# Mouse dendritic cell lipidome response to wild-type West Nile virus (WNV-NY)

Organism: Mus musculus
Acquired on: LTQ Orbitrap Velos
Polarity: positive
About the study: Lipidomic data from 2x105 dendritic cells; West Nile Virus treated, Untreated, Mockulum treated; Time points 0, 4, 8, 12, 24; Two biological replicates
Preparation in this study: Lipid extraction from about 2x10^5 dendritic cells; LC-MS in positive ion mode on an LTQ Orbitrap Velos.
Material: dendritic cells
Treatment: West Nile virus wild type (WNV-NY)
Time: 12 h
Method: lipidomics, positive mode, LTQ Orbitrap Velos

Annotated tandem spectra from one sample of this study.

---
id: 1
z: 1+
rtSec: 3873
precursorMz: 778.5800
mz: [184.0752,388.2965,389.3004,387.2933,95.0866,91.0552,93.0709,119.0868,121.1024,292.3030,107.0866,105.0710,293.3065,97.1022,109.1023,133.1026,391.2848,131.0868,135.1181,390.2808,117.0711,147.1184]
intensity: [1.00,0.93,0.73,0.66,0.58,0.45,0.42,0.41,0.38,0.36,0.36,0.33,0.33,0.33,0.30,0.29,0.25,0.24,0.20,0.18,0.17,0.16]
ann: ["C5H15NO4P+",null,null,"C25H39O3+","C7H11+","C7H7+","C7H9+","C9H11+","C9H13+","C20H38N+","C8H11+","C8H9+",null,"C7H13+","C8H13+","C10H13+",null,"C10H11+","C10H15+",null,"C9H9+","C11H15+"]
Result: Level 4: C45H81NO7P+.

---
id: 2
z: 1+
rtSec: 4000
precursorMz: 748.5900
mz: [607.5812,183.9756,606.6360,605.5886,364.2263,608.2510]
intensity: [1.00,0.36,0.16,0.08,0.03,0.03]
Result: Level 3: PE 36:0 | C41H82NO8P | [M+H]+.

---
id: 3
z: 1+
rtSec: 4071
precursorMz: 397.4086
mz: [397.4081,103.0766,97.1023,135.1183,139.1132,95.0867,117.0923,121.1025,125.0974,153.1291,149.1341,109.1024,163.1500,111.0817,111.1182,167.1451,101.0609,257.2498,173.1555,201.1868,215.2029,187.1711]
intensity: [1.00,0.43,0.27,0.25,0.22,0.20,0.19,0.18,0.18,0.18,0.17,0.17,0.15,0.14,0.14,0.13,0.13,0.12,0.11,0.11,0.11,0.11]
ann: ["precursor","C5H11O2+","C7H13+","C10H15+","C9H15O+","C7H11+","C6H13O2+","C9H13+","C8H13O+","C10H17O+","C11H17+","C8H13+","C12H19+","C7H11O+","C8H15+","C11H19O+","C5H9O2+","C16H33O2+ (C10H20 lost)","C10H21O2+","C12H25O2+ (C14H28 lost)","C13H27O2+ (C13H26 lost)","C11H23O2+"]
Result: Best ion formula, uncertain: C26H53O2+.

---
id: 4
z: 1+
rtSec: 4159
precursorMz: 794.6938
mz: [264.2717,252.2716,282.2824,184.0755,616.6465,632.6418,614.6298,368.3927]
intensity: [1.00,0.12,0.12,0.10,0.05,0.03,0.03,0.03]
ann: ["C18H34N+","C17H34N+","C18H36NO+",null,"C42H82NO+ (C6H10O6 lost)",null,null,null]
Result: Likely formula C48H93NO8 ([M+H-H2O]+, ion C48H92NO7+).

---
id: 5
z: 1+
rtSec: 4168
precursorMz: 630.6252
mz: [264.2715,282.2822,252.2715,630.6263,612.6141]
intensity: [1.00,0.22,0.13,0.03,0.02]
ann: ["C18H34N+","C18H36NO+","C17H34N+","precursor",null]
Result: ceramide; Cer 18:1;O2/24:1; C42H81NO3; [M+H-H2O]+.

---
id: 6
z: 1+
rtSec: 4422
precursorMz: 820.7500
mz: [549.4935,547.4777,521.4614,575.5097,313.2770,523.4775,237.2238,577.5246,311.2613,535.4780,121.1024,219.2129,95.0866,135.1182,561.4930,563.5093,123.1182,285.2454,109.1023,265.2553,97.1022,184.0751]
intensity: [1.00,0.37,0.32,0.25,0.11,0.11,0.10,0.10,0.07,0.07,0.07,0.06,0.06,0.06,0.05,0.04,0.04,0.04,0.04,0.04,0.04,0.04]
ann: ["C35H65O4+","C35H63O4+","C33H61O4+","C37H67O4+","C19H37O3+","C33H63O4+","C16H29O+","C37H69O4+","C19H35O3+","C34H63O4+","C9H13+","C16H27+","C7H11+","C10H15+","C36H65O4+","C36H67O4+","C9H15+","C17H33O3+",null,null,null,null]
Result: Likely formula C51H94O6 ([M+NH4]+, ion C51H98NO6+). Class: Glycerolipids.

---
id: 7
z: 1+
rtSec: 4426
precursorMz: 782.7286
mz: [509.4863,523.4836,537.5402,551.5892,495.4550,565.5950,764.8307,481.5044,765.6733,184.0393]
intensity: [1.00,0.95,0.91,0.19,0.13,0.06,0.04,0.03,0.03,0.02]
ann: [null,"C33H63O4+",null,null,null,"C38H77O2+",null,null,null,null]
Result: Ion formula C48H96NO6+; adduct and structure open.

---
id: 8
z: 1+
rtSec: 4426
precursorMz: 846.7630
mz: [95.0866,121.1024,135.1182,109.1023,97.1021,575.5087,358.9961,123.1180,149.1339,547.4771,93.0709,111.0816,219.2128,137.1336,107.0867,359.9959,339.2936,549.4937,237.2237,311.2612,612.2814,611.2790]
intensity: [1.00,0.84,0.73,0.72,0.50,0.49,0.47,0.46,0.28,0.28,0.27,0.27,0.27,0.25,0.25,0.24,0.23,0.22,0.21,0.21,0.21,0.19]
ann: ["C7H11+","C9H13+","C10H15+","C8H13+","C7H13+","C37H67O4+",null,"C9H15+","C11H17+","C35H63O4+","C7H9+","C7H11O+","C16H27+","C10H17+","C8H11+",null,"C21H39O3+","C35H65O4+","C16H29O+","C19H35O3+",null,null]
Result: Level 3: TG 50:3 | C53H96O6 | [M+NH4]+. Sum composition; the individual chains are not resolved.

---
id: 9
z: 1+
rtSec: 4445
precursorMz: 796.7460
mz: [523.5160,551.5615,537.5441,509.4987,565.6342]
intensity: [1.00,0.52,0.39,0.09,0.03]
ann: ["C34H67O3+",null,null,"C33H65O3+",null]
Result: Likely formula C49H94O6 ([M+NH4]+, ion C49H98NO6+). Class: Glycerolipids.

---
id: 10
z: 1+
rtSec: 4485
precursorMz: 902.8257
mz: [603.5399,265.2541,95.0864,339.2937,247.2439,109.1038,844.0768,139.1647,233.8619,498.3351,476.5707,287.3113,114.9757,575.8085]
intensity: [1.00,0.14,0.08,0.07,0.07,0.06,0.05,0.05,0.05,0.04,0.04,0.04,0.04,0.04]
ann: ["C39H71O4+","C18H33O+","C7H11+","C21H39O3+","C18H31+","C8H13+",null,null,null,null,null,null,null,null]
Result: [M+NH4]+ of TG 54:3, C57H104O6 (rule-based lipid annotation). Only the total of carbons and double bonds is known.

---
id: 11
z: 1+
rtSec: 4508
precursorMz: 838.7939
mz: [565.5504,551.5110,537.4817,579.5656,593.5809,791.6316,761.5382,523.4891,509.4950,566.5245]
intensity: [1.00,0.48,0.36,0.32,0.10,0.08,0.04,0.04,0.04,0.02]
ann: [null,"C35H67O4+",null,null,null,null,null,null,null,null]
Result: Ion formula C52H104NO6+; adduct and structure open.

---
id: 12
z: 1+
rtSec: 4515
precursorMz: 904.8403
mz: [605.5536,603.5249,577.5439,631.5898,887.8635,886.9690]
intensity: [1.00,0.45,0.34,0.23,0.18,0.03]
ann: ["C39H73O4+",null,null,"C38H79O6+",null,null]
Result: Ion formula C57H110NO6+; adduct and structure open. Class: Glycerolipids.

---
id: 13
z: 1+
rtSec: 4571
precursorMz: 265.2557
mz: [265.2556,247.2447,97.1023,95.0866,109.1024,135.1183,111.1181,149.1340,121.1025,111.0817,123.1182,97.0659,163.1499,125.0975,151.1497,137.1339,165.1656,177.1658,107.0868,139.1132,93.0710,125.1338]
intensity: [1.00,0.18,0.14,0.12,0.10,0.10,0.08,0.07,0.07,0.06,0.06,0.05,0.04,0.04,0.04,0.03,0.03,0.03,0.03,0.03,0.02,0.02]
ann: ["precursor","C18H31+ (H2O lost)","C7H13+ (C11H20O lost)","C7H11+ (C11H22O lost)","C8H13+ (C10H20O lost)","C10H15+ (C8H18O lost)","C8H15+ (C10H18O lost)","C11H17+ (C7H16O lost)","C9H13+ (C9H20O lost)","C7H11O+ (C11H22 lost)","C9H15+ (C9H18O lost)","C6H9O+ (C12H24 lost)","C12H19+ (C6H14O lost)","C8H13O+ (C10H20 lost)","C11H19+ (C7H14O lost)","C10H17+ (C8H16O lost)","C12H21+ (C6H12O lost)","C13H21+ (C5H12O lost)","C8H11+ (C10H22O lost)","C9H15O+ (C9H18 lost)","C7H9+ (C11H24O lost)","C9H17+ (C9H16O lost)"]
Result: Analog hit: Lactobacillic acid | CCCCCCC1CC1CCCCCCCCCC(=O)O | [M+H-H2O]+ | delta -14.0157 | -CH2. That gives C18H33O+.

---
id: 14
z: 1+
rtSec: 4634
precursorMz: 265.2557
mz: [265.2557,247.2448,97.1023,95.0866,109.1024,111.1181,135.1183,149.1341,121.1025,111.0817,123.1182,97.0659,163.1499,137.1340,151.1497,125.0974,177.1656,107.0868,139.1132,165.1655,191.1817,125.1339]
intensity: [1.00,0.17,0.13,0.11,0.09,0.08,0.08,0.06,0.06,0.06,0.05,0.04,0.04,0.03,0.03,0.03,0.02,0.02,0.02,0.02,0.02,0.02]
ann: ["precursor","C18H31+ (H2O lost)","C7H13+ (C11H20O lost)","C7H11+ (C11H22O lost)","C8H13+ (C10H20O lost)","C8H15+ (C10H18O lost)","C10H15+ (C8H18O lost)","C11H17+ (C7H16O lost)","C9H13+ (C9H20O lost)","C7H11O+ (C11H22 lost)","C9H15+ (C9H18O lost)","C6H9O+ (C12H24 lost)","C12H19+ (C6H14O lost)","C10H17+ (C8H16O lost)","C11H19+ (C7H14O lost)","C8H13O+ (C10H20 lost)","C13H21+ (C5H12O lost)","C8H11+ (C10H22O lost)","C9H15O+ (C9H18 lost)","C12H21+ (C6H12O lost)","C14H23+ (C4H10O lost)","C9H17+ (C9H16O lost)"]
Result: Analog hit: Lactobacillic acid | CCCCCCC1CC1CCCCCCCCCC(=O)O | [M+H-H2O]+ | delta -14.0157 | -CH2. Ion formula C18H33O+.
